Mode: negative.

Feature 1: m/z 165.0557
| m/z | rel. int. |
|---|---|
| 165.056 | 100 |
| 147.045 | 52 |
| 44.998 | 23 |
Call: The ion is C9H9O3-.
Peaks: 44.998 CHO2-; 147.045 C9H7O2- (loss of H2O); 165.056 C9H9O3- (precursor)

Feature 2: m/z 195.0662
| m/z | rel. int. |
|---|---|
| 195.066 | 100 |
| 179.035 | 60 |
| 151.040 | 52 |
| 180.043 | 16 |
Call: The ion is C10H11O4-.
Peaks: 151.040 C8H7O3- (loss of C2H4O); 179.035 C9H7O4- (loss of CH4); 180.043 C9H8O4-•; 195.066 C10H11O4- (precursor)

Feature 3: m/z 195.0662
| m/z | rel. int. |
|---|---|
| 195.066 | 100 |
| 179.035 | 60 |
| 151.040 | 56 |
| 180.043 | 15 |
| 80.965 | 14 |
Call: The ion is C10H11O4-.
Peaks: 151.040 C8H7O3- (loss of C2H4O); 179.035 C9H7O4- (loss of CH4); 180.043 C9H8O4-•; 195.066 C10H11O4- (precursor)

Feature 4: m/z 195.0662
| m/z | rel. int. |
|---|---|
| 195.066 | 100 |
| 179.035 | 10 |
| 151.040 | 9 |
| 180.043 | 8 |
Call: The ion is C10H11O4-.
Peaks: 151.040 C8H7O3- (loss of C2H4O); 179.035 C9H7O4- (loss of CH4); 180.043 C9H8O4-•; 195.066 C10H11O4- (precursor)

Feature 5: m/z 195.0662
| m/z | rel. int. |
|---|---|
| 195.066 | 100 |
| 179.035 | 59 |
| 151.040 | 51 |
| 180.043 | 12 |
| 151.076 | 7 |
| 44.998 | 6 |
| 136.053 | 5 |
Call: The ion is C10H11O4-.
Peaks: 44.998 CHO2-; 151.040 C8H7O3- (loss of C2H4O); 151.076 C9H11O2- (loss of CO2); 179.035 C9H7O4- (loss of CH4); 180.043 C9H8O4-•; 195.066 C10H11O4- (precursor)

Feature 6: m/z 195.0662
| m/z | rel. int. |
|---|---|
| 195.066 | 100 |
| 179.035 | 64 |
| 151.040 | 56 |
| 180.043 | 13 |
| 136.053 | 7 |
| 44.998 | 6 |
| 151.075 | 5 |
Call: The ion is C10H11O4-.
Peaks: 44.998 CHO2-; 136.053 C8H8O2-•; 151.040 C8H7O3- (loss of C2H4O); 179.035 C9H7O4- (loss of CH4); 180.043 C9H8O4-•; 195.066 C10H11O4- (precursor)

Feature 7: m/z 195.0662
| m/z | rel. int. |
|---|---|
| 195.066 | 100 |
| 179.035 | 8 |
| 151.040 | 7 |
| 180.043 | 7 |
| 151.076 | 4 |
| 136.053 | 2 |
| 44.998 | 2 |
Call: The ion is C10H11O4-.
Peaks: 44.998 CHO2-; 136.053 C8H8O2-•; 151.040 C8H7O3- (loss of C2H4O); 151.076 C9H11O2- (loss of CO2); 179.035 C9H7O4- (loss of CH4); 180.043 C9H8O4-•; 195.066 C10H11O4- (precursor)

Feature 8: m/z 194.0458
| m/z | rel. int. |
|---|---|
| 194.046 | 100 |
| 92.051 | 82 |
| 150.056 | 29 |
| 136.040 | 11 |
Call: C9H8NO4-; most likely C9H9NO4 as [M-H]-. No structure assigned.
Chance of each structure for C9H9NO4 [M-H]-: 4-[(2-hydroxyacetyl)amino]benzoic acid, O=C(CO)Nc1ccc(C(=O)O)cc1 (in silico), p=0.16; none of these, p=0.84
Peaks: 92.051 C6H6N-; 136.040 C7H6NO2- (loss of C2H2O2); 150.056 C8H8NO2- (loss of CO2); 194.046 C9H8NO4- (precursor)

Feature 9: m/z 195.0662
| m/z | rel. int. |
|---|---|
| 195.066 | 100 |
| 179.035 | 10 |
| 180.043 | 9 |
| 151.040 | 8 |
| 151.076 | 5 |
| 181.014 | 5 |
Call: The ion is C10H11O4-.
Peaks: 151.040 C8H7O3- (loss of C2H4O); 151.076 C9H11O2- (loss of CO2); 179.035 C9H7O4- (loss of CH4); 180.043 C9H8O4-•; 195.066 C10H11O4- (precursor)

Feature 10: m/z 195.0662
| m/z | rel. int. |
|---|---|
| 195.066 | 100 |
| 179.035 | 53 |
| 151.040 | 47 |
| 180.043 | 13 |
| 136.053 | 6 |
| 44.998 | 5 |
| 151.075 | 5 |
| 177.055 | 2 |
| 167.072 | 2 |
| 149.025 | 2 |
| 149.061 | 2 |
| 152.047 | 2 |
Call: The ion is C10H11O4-.
Peaks: 44.998 CHO2-; 136.053 C8H8O2-•; 151.040 C8H7O3- (loss of C2H4O); 179.035 C9H7O4- (loss of CH4); 180.043 C9H8O4-•; 195.066 C10H11O4- (precursor)

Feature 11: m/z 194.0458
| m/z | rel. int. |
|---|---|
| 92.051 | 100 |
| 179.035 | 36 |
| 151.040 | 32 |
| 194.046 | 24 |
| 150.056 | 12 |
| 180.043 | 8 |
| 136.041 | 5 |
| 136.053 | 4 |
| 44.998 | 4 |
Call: The ion is C9H8NO4-. Likely class: Benzene and substituted derivatives.
Peaks: 92.051 C6H6N-; 136.041 C7H6NO2- (loss of C2H2O2); 150.056 C8H8NO2- (loss of CO2); 151.040 C8H7O3- (loss of HNCO); 194.046 C9H8NO4- (precursor)

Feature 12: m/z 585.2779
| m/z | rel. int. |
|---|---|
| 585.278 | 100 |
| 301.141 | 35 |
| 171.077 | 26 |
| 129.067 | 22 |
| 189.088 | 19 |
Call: C26H41N4O11-; most likely C26H42N4O11 as [M-H]-. No structure assigned.
Chance of each structure for C26H42N4O11 [M-H]-: CC(=O)NC(CCCN(O)C(=O)C=C(C)CCOC(=O)C(CCCN(O)C(=O)C=C(C)CCO)NC(C)=O)C(=O)O (in silico), p=0.17; none of these, p=0.83
Peaks: 129.067 C5H9N2O2-; 171.077 C7H11N2O3-; 189.088 C7H13N2O4-; 301.141 C13H21N2O6-; 585.278 C26H41N4O11- (precursor)

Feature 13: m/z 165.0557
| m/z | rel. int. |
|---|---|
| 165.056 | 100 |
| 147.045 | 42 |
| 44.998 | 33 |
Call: The ion is C9H9O3-.
Peaks: 44.998 CHO2-; 147.045 C9H7O2- (loss of H2O); 165.056 C9H9O3- (precursor)

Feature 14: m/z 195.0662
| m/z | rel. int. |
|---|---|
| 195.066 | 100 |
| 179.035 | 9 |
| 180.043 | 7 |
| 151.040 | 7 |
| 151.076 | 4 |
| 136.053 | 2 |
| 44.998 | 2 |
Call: The ion is C10H11O4-.
Peaks: 44.998 CHO2-; 136.053 C8H8O2-•; 151.040 C8H7O3- (loss of C2H4O); 151.076 C9H11O2- (loss of CO2); 179.035 C9H7O4- (loss of CH4); 180.043 C9H8O4-•; 195.066 C10H11O4- (precursor)

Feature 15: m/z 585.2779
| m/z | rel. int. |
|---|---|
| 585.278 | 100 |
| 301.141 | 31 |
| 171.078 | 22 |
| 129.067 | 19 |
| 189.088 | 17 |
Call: C26H41N4O11-; most likely C26H42N4O11 as [M-H]-. No structure assigned.
Chance of each structure for C26H42N4O11 [M-H]-: CC(=O)NC(CCCN(O)C(=O)C=C(C)CCOC(=O)C(CCCN(O)C(=O)C=C(C)CCO)NC(C)=O)C(=O)O (in silico), p=0.17; none of these, p=0.83
Peaks: 129.067 C5H9N2O2-; 171.078 C7H11N2O3-; 189.088 C7H13N2O4-; 301.141 C13H21N2O6-; 585.278 C26H41N4O11- (precursor)

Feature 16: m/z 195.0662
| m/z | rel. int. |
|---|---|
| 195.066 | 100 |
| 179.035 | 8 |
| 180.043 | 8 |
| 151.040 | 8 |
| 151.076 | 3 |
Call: The ion is C10H11O4-.
Peaks: 151.040 C8H7O3- (loss of C2H4O); 151.076 C9H11O2- (loss of CO2); 179.035 C9H7O4- (loss of CH4); 180.043 C9H8O4-•; 195.066 C10H11O4- (precursor)

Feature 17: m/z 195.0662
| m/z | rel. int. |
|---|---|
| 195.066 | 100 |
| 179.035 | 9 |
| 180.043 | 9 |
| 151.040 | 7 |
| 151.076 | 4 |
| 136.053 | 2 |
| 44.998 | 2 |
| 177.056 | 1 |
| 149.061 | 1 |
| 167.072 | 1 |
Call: The ion is C10H11O4-.
Peaks: 44.998 CHO2-; 136.053 C8H8O2-•; 149.061 C9H9O2- (loss of CH2O2); 151.040 C8H7O3- (loss of C2H4O); 151.076 C9H11O2- (loss of CO2); 167.072 C9H11O3- (loss of CO); 177.056 C10H9O3- (loss of H2O); 179.035 C9H7O4- (loss of CH4); 180.043 C9H8O4-•; 195.066 C10H11O4- (precursor)

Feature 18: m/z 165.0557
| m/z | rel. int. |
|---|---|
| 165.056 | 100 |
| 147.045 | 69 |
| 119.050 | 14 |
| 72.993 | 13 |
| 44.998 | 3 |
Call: The ion is C9H9O3-.
Peaks: 44.998 CHO2-; 72.993 C2HO3- (loss of C7H8); 119.050 C8H7O- (loss of CH2O2); 147.045 C9H7O2- (loss of H2O); 165.056 C9H9O3- (precursor)

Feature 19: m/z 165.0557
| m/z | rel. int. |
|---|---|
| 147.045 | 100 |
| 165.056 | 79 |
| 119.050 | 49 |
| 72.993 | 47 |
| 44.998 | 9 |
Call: The ion is C9H9O3-.
Peaks: 44.998 CHO2-; 72.993 C2HO3- (loss of C7H8); 119.050 C8H7O- (loss of CH2O2); 147.045 C9H7O2- (loss of H2O); 165.056 C9H9O3- (precursor)

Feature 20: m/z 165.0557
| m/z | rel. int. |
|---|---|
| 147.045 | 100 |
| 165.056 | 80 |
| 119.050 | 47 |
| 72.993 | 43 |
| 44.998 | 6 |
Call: The ion is C9H9O3-.
Peaks: 44.998 CHO2-; 72.993 C2HO3- (loss of C7H8); 119.050 C8H7O- (loss of CH2O2); 147.045 C9H7O2- (loss of H2O); 165.056 C9H9O3- (precursor)

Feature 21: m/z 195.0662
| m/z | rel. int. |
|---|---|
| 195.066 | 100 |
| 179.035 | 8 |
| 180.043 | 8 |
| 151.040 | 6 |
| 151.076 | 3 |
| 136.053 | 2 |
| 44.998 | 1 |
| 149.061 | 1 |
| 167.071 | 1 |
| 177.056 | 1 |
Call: The ion is C10H11O4-.
Peaks: 44.998 CHO2-; 136.053 C8H8O2-•; 149.061 C9H9O2- (loss of CH2O2); 151.040 C8H7O3- (loss of C2H4O); 151.076 C9H11O2- (loss of CO2); 167.071 C9H11O3- (loss of CO); 177.056 C10H9O3- (loss of H2O); 179.035 C9H7O4- (loss of CH4); 180.043 C9H8O4-•; 195.066 C10H11O4- (precursor)

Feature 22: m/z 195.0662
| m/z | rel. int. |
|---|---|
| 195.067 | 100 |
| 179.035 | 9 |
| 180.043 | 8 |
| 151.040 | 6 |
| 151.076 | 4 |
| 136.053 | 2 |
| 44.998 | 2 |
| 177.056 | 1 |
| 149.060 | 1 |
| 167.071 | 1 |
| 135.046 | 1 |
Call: The ion is C10H11O4-.
Peaks: 44.998 CHO2-; 135.046 C8H7O2- (loss of C2H4O2); 136.053 C8H8O2-•; 149.060 C9H9O2- (loss of CH2O2); 151.040 C8H7O3- (loss of C2H4O); 151.076 C9H11O2- (loss of CO2); 167.071 C9H11O3- (loss of CO); 177.056 C10H9O3- (loss of H2O); 179.035 C9H7O4- (loss of CH4); 180.043 C9H8O4-•; 195.067 C10H11O4- (precursor)

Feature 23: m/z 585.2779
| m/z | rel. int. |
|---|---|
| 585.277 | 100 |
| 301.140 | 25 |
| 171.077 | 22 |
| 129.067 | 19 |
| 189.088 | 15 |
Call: C26H41N4O11-; most likely C26H42N4O11 as [M-H]-. No structure assigned.
Chance of each structure for C26H42N4O11 [M-H]-: CC(=O)NC(CCCN(O)C(=O)C=C(C)CCOC(=O)C(CCCN(O)C(=O)C=C(C)CCO)NC(C)=O)C(=O)O (in silico), p=0.17; none of these, p=0.83
Peaks: 129.067 C5H9N2O2-; 171.077 C7H11N2O3-; 189.088 C7H13N2O4-; 301.140 C13H21N2O6-; 585.277 C26H41N4O11- (precursor)

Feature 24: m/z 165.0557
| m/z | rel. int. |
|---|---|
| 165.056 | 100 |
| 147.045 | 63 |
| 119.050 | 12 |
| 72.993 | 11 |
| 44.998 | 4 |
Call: The ion is C9H9O3-.
Peaks: 44.998 CHO2-; 72.993 C2HO3- (loss of C7H8); 119.050 C8H7O- (loss of CH2O2); 147.045 C9H7O2- (loss of H2O); 165.056 C9H9O3- (precursor)

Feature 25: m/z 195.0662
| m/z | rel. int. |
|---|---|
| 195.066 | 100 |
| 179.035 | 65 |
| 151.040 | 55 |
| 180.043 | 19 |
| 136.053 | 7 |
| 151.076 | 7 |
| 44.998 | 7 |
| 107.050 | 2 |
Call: The ion is C10H11O4-.
Peaks: 44.998 CHO2-; 136.053 C8H8O2-•; 151.040 C8H7O3- (loss of C2H4O); 151.076 C9H11O2- (loss of CO2); 179.035 C9H7O4- (loss of CH4); 180.043 C9H8O4-•; 195.066 C10H11O4- (precursor)
